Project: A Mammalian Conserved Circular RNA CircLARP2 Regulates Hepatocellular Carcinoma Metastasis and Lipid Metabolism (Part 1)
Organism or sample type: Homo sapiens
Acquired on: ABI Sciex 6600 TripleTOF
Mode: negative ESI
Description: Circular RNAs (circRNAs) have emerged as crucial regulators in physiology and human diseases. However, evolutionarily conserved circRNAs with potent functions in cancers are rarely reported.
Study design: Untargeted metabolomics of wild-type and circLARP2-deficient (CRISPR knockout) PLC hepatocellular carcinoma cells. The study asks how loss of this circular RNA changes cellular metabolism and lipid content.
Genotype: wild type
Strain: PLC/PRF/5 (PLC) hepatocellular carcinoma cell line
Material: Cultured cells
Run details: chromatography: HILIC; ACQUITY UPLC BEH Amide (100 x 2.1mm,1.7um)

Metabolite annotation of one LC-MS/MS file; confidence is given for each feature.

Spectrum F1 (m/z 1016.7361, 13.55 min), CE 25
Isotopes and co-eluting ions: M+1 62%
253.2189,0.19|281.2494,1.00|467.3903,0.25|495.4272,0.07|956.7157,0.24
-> Ion C59H103NO10P-, likely [M+HCOO]- of C58H102NO8P; structure open.
Peaks:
m/z 253.2189 C16H29O2-
m/z 281.2494 C18H33O2-
m/z 467.3903 C32H51O2-
m/z 956.7157 C57H99NO8P- loss of C2H4O2

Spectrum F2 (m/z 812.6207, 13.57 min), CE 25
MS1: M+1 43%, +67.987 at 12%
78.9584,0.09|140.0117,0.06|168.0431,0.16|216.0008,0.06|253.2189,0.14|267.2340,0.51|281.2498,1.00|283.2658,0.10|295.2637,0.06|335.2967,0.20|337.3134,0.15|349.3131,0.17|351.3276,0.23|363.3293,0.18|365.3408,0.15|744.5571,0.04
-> Fragments are those of a phosphatidylethanolamine. Mass fits PE 41:2, C46H88NO8P, as [M-H]-.
Peaks:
m/z 78.9584 O3P-
m/z 140.0117 C2H7NO4P-
m/z 168.0431 C4H11NO4P-
m/z 253.2189 C16H29O2-
m/z 267.2340 C17H31O2-
m/z 281.2498 C18H33O2-
m/z 283.2658 C18H35O2-
m/z 335.2967 C22H39O2-
m/z 349.3131 C23H41O2-
m/z 351.3276 C23H43O2-
m/z 744.5571 C41H79NO8P- loss of C5H8

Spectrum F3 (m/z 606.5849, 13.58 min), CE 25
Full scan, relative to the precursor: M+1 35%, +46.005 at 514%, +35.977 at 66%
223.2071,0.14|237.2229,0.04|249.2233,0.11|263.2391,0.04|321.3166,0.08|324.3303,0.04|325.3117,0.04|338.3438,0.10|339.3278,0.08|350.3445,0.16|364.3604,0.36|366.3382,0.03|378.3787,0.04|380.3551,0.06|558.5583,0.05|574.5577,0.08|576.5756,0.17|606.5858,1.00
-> Ion formula C39H76NO3-; adduct and structure open. Class: Sphingolipids.
Peaks:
m/z 223.2071 C15H27O-
m/z 237.2229 C16H29O-
m/z 249.2233 C17H29O-
m/z 263.2391 C18H31O-
m/z 321.3166 C22H41O-
m/z 325.3117 C21H41O2-
m/z 338.3438 C22H44NO-
m/z 339.3278 C22H43O2-
m/z 350.3445 C23H44NO-
m/z 364.3604 C24H46NO-
m/z 366.3382 C23H44NO2-
m/z 380.3551 C24H46NO2-
m/z 574.5577 C38H72NO2- loss of CH4O
m/z 576.5756 C38H74NO2- loss of CH2O
m/z 606.5858 C39H76NO3- (precursor)

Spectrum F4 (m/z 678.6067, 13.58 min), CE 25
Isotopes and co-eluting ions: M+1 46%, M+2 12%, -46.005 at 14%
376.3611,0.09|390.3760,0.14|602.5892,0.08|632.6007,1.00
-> Ion formula C42H80NO5-; adduct and structure open.
Peaks:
m/z 390.3760 C26H48NO-
m/z 602.5892 C40H76NO2- loss of C2H4O3
m/z 632.6007 C41H78NO3- loss of CH2O2

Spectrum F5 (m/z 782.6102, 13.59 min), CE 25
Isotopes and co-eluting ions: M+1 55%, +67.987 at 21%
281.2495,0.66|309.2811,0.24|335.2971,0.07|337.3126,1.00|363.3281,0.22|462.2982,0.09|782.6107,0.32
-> Ion C45H85NO7P-, likely [M-H]- of C45H86NO7P; structure open.
Peaks:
m/z 281.2495 C18H33O2-
m/z 309.2811 C20H37O2-
m/z 335.2971 C22H39O2-
m/z 337.3126 C22H41O2-
m/z 363.3281 C24H43O2-
m/z 782.6107 C45H85NO7P- (precursor)

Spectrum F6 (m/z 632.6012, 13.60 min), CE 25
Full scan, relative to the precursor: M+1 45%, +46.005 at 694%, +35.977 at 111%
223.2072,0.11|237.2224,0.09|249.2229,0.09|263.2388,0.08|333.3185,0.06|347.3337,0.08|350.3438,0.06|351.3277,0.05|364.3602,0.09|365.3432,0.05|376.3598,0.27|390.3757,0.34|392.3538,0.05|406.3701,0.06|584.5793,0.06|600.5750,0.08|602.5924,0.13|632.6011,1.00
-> Lipid Cer 41:2;O2 (C41H79NO3, [M-H]-); chains and positions are not fixed.
Peaks:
m/z 223.2072 C15H27O-
m/z 237.2224 C16H29O-
m/z 249.2229 C17H29O-
m/z 263.2388 C18H31O-
m/z 347.3337 C24H43O-
m/z 350.3438 C23H44NO-
m/z 351.3277 C23H43O2-
m/z 364.3602 C24H46NO-
m/z 365.3432 C24H45O2-
m/z 376.3598 C25H46NO-
m/z 390.3757 C26H48NO-
m/z 392.3538 C25H46NO2-
m/z 406.3701 C26H48NO2-
m/z 584.5793 C40H74NO- loss of CH4O2
m/z 600.5750 C40H74NO2- loss of CH4O
m/z 632.6011 C41H78NO3- (precursor)

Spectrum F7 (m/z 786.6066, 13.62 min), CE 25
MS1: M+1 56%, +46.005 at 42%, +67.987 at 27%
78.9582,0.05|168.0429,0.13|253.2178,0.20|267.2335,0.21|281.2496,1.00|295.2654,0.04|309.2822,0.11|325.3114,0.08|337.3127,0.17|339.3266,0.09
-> Lipid: PE 39:1 (C44H86NO8P, [M-H]-). Only the total of carbons and double bonds is known.
Peaks:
m/z 168.0429 C4H11NO4P-
m/z 253.2178 C16H29O2-
m/z 267.2335 C17H31O2-
m/z 281.2496 C18H33O2-
m/z 295.2654 C19H35O2-
m/z 325.3114 C21H41O2-
m/z 337.3127 C22H41O2-

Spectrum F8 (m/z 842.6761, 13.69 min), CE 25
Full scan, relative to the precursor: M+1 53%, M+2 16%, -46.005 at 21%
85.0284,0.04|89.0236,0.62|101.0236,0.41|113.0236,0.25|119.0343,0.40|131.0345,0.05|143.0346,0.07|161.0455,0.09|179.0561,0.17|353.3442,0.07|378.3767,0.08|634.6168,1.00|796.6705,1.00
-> Ion formula C48H92NO10-; adduct and structure open.
Peaks:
m/z 131.0345 C5H7O4-
m/z 143.0346 C6H7O4-
m/z 161.0455 C6H9O5-
m/z 179.0561 C6H11O6-
m/z 353.3442 C23H45O2-
m/z 634.6168 C41H80NO3-
m/z 796.6705 C47H90NO8- loss of CH2O2

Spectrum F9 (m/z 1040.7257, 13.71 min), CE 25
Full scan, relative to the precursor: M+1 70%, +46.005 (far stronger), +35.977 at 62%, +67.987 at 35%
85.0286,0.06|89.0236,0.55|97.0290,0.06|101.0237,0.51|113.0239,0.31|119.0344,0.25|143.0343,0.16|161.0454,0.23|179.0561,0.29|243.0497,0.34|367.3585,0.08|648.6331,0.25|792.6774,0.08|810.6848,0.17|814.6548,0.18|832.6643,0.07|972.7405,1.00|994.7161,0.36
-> Ion formula C55H103NNaO15-; adduct and structure open. Another ion of the same compound would help confirm this.
Peaks:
m/z 97.0290 C5H5O2-
m/z 101.0237 C4H5O3-
m/z 113.0239 C5H5O3-
m/z 119.0344 C4H7O4-
m/z 161.0454 C6H9O5-
m/z 179.0561 C6H11O6-
m/z 243.0497 C8H12NaO7-
m/z 367.3585 C24H47O2-
m/z 648.6331 C42H82NO3-
m/z 972.7405 C54H102NO13- loss of CHNaO2

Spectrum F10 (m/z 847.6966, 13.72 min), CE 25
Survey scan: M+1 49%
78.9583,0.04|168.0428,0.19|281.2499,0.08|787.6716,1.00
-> Lipid: SM 41:0;O2 (C46H95N2O6P, [M+HCOO]-). Sum composition; the individual chains are not resolved.
Peaks:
m/z 78.9583 O3P-
m/z 168.0428 C4H11NO4P-
m/z 281.2499 C18H33O2-
m/z 787.6716 C45H92N2O6P- loss of C2H4O2

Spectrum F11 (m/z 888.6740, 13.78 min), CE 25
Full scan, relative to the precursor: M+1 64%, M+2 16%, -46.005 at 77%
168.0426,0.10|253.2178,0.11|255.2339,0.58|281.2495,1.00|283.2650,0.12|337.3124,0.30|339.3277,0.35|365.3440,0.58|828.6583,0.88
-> Ion formula C49H95NO10P-; adduct and structure open.
Peaks:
m/z 253.2178 C16H29O2-
m/z 255.2339 C16H31O2-
m/z 281.2495 C18H33O2-
m/z 283.2650 C18H35O2-
m/z 337.3124 C22H41O2-
m/z 339.3277 C22H43O2-
m/z 365.3440 C24H45O2-

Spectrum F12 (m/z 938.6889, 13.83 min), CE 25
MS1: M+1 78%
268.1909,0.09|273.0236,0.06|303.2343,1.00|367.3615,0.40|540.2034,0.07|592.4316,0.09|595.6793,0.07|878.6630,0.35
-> Ion C53H97NO10P-, likely [M+HCOO]- of C52H96NO8P; structure open. Class: Glycerophospholipids.
Peaks:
m/z 303.2343 C20H31O2-

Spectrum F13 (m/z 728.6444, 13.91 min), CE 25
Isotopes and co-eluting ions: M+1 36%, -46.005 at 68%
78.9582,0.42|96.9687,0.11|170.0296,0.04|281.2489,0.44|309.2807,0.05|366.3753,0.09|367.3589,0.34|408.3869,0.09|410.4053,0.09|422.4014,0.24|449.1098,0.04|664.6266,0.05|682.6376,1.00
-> Ion formula C43H86NO7-; adduct and structure open. Class: Sphingolipids.
Peaks:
m/z 281.2489 C18H33O2-
m/z 309.2807 C20H37O2-
m/z 366.3753 C24H48NO-
m/z 367.3589 C24H47O2-
m/z 408.3869 C26H50NO2-
m/z 422.4014 C27H52NO2-
m/z 664.6266 C42H82NO4- loss of CH2O2 + H2O
m/z 682.6376 C42H84NO5- loss of CH2O2

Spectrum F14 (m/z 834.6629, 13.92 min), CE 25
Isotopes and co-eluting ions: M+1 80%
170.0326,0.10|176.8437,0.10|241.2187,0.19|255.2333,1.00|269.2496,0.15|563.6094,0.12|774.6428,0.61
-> Ion formula C46H93NO9P-; adduct and structure open.
Peaks:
m/z 241.2187 C15H29O2-
m/z 255.2333 C16H31O2-
m/z 269.2496 C17H33O2-
m/z 774.6428 C44H89NO7P- loss of C2H4O2

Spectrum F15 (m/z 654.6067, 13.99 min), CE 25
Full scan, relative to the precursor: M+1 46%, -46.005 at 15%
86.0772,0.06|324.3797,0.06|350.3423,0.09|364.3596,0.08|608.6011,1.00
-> Ion formula C40H80NO5-; adduct and structure open.
Peaks:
m/z 364.3596 C24H46NO-
m/z 608.6011 C39H78NO3- loss of CH2O2

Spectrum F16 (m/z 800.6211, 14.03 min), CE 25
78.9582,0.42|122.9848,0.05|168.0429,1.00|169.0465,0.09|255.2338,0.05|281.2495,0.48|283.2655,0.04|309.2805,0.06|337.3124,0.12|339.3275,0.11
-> Lipid PE 40:1 (C45H88NO8P, [M-H]-); chains and positions are not fixed.
Peaks:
m/z 122.9848 C2H4O4P-
m/z 168.0429 C4H11NO4P-
m/z 255.2338 C16H31O2-
m/z 281.2495 C18H33O2-
m/z 283.2655 C18H35O2-
m/z 309.2805 C20H37O2-
m/z 337.3124 C22H41O2-
m/z 339.3275 C22H43O2-

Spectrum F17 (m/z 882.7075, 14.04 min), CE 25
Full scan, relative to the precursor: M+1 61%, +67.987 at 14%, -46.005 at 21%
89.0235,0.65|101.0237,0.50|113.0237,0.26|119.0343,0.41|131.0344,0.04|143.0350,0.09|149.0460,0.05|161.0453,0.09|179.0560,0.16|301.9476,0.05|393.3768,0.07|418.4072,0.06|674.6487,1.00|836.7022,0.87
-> Ion formula C51H96NO10-; adduct and structure open. Class: Sphingolipids.
Peaks:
m/z 131.0344 C5H7O4-
m/z 143.0350 C6H7O4-
m/z 149.0460 C5H9O5-
m/z 161.0453 C6H9O5-
m/z 179.0560 C6H11O6-
m/z 418.4072 C28H52NO-
m/z 674.6487 C44H84NO3-
m/z 836.7022 C50H94NO8- loss of CH2O2

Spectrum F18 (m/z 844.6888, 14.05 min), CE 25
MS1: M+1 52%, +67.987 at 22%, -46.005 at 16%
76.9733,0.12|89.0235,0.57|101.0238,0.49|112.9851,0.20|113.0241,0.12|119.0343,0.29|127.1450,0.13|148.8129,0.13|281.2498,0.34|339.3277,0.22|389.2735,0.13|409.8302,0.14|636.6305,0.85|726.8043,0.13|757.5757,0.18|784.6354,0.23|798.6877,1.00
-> Ion formula C48H94NO10-; adduct and structure open.
Peaks:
m/z 101.0238 C4H5O3-
m/z 113.0241 C5H5O3-
m/z 281.2498 C18H33O2-
m/z 339.3277 C22H43O2-
m/z 389.2735 C27H35NO-•
m/z 636.6305 C41H82NO3-
m/z 784.6354 C45H86NO9- loss of C3H8O
m/z 798.6877 C47H92NO8- loss of CH2O2

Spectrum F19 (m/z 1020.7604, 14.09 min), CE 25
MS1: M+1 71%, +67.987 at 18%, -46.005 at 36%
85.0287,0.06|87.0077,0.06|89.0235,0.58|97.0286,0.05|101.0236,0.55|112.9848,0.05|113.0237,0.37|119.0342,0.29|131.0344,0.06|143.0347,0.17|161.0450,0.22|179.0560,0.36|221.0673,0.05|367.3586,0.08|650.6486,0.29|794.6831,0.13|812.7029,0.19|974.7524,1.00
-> Ion formula C55H106NO15-; adduct and structure open.
Peaks:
m/z 131.0344 C5H7O4-
m/z 143.0347 C6H7O4-
m/z 179.0560 C6H11O6-
m/z 221.0673 C8H13O7-
m/z 367.3586 C24H47O2-
m/z 650.6486 C42H84NO3-
m/z 794.6831 C52H90O5-•
m/z 812.7029 C48H94NO8-
m/z 974.7524 C54H104NO13- loss of CH2O2

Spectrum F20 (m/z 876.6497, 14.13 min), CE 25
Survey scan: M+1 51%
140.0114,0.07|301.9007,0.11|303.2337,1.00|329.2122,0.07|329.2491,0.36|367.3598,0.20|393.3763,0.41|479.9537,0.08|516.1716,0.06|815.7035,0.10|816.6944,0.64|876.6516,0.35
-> Fragments are those of a phosphatidylethanolamine. Mass fits PE 46:5, C51H92NO8P, as [M-H]-.
Peaks:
m/z 140.0114 C2H7NO4P-
m/z 303.2337 C20H31O2-
m/z 329.2122 C21H29O3-
m/z 329.2491 C22H33O2-
m/z 367.3598 C24H47O2-
m/z 876.6516 C51H91NO8P- (precursor)

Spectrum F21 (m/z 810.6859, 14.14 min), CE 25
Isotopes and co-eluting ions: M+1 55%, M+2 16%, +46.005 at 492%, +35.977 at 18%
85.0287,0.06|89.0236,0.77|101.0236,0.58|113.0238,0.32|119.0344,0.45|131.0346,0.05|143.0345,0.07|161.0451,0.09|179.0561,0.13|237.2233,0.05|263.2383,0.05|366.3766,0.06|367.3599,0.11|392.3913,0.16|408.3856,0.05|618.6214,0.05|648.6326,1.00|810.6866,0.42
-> Lipid HexCer 42:1;O2 (C48H93NO8, [M-H]-); chains and positions are not fixed.
Peaks:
m/z 119.0344 C4H7O4-
m/z 131.0346 C5H7O4-
m/z 143.0345 C6H7O4-
m/z 161.0451 C6H9O5-
m/z 179.0561 C6H11O6-
m/z 237.2233 C16H29O-
m/z 263.2383 C18H31O-
m/z 367.3599 C24H47O2-
m/z 392.3913 C26H50NO-
m/z 408.3856 C26H50NO2-
m/z 618.6214 C41H80NO2-
m/z 648.6326 C42H82NO3-
m/z 810.6866 C48H92NO8- (precursor)

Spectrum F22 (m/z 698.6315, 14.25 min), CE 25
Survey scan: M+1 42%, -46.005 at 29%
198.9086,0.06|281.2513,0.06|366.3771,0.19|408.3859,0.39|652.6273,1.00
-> Ion formula C42H84NO6-; adduct and structure open. Class: Sphingolipids.
Peaks:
m/z 408.3859 C26H50NO2-
m/z 652.6273 C41H82NO4- loss of CH2O2

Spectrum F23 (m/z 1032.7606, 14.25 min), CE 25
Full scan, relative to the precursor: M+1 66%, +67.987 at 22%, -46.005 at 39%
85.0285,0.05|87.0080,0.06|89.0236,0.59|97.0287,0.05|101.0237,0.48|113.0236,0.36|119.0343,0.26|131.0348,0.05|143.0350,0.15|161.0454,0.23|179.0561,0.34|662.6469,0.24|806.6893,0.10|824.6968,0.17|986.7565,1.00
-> Ion formula C56H106NO15-; adduct and structure open.
Peaks:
m/z 87.0080 C3H3O3-
m/z 131.0348 C5H7O4-
m/z 143.0350 C6H7O4-
m/z 161.0454 C6H9O5-
m/z 179.0561 C6H11O6-
m/z 662.6469 C43H84NO3-
m/z 806.6893 C49H92NO7-
m/z 986.7565 C55H104NO13- loss of CH2O2

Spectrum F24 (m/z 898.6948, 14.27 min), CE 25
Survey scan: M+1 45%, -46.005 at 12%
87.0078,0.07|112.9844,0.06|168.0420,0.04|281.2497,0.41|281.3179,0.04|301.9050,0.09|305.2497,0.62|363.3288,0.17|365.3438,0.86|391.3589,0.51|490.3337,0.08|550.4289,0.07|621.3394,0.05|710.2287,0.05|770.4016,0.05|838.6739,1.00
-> Ion formula C51H97NO9P-; adduct and structure open.
Peaks:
m/z 281.2497 C18H33O2-
m/z 305.2497 C20H33O2-
m/z 363.3288 C24H43O2-
m/z 365.3438 C24H45O2-
m/z 391.3589 C26H47O2-
m/z 490.3337 C32H44NO3-
m/z 838.6739 C49H93NO7P- loss of C2H4O2

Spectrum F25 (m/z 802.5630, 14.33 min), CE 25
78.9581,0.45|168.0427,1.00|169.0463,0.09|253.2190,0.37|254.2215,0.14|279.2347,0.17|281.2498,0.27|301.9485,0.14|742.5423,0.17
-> Ion C43H81NO10P-, likely [M+HCOO]- of C42H80NO8P; structure open.
Peaks:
m/z 168.0427 C4H11NO4P-
m/z 253.2190 C16H29O2-
m/z 279.2347 C18H31O2-
m/z 281.2498 C18H33O2-
m/z 742.5423 C41H77NO8P- loss of C2H4O2

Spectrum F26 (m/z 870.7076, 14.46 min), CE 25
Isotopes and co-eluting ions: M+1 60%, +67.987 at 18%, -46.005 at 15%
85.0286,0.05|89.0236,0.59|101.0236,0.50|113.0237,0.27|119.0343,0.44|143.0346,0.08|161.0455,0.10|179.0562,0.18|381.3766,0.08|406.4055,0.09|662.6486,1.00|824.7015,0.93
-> Ion formula C50H96NO10-; adduct and structure open.
Peaks:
m/z 143.0346 C6H7O4-
m/z 161.0455 C6H9O5-
m/z 179.0562 C6H11O6-
m/z 662.6486 C43H84NO3-
m/z 824.7015 C49H94NO8- loss of CH2O2

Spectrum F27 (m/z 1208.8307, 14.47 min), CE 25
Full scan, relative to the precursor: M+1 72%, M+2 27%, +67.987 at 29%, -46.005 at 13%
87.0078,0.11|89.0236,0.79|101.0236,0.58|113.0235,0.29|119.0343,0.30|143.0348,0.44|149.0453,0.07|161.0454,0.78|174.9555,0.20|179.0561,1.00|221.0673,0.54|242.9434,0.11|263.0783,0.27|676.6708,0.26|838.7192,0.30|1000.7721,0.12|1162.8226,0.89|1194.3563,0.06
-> Ion formula C63H118NO20-; adduct and structure open.
Peaks:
m/z 143.0348 C6H7O4-
m/z 149.0453 C5H9O5-
m/z 161.0454 C6H9O5-
m/z 179.0561 C6H11O6-
m/z 221.0673 C8H13O7-
m/z 263.0783 C10H15O8-
m/z 838.7192 C50H96NO8-
m/z 1000.7721 C56H106NO13-
m/z 1162.8226 C62H116NO18- loss of CH2O2

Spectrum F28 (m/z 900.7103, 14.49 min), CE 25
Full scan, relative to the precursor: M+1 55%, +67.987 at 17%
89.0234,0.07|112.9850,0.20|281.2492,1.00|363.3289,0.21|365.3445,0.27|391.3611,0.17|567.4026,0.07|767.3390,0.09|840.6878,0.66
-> Ion formula C51H99NO9P-; adduct and structure open.
Peaks:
m/z 281.2492 C18H33O2-
m/z 363.3289 C24H43O2-
m/z 365.3445 C24H45O2-
m/z 840.6878 C49H95NO7P- loss of C2H4O2

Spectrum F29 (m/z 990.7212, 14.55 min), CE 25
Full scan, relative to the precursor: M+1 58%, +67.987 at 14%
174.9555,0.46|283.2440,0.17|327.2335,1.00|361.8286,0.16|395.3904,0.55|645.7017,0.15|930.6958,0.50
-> Lipid PC 48:6 (C56H100NO8P, [M+HCOO]-); chains and positions are not fixed.
Peaks:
m/z 283.2440 C21H31-
m/z 327.2335 C22H31O2-
m/z 395.3904 C26H51O2-
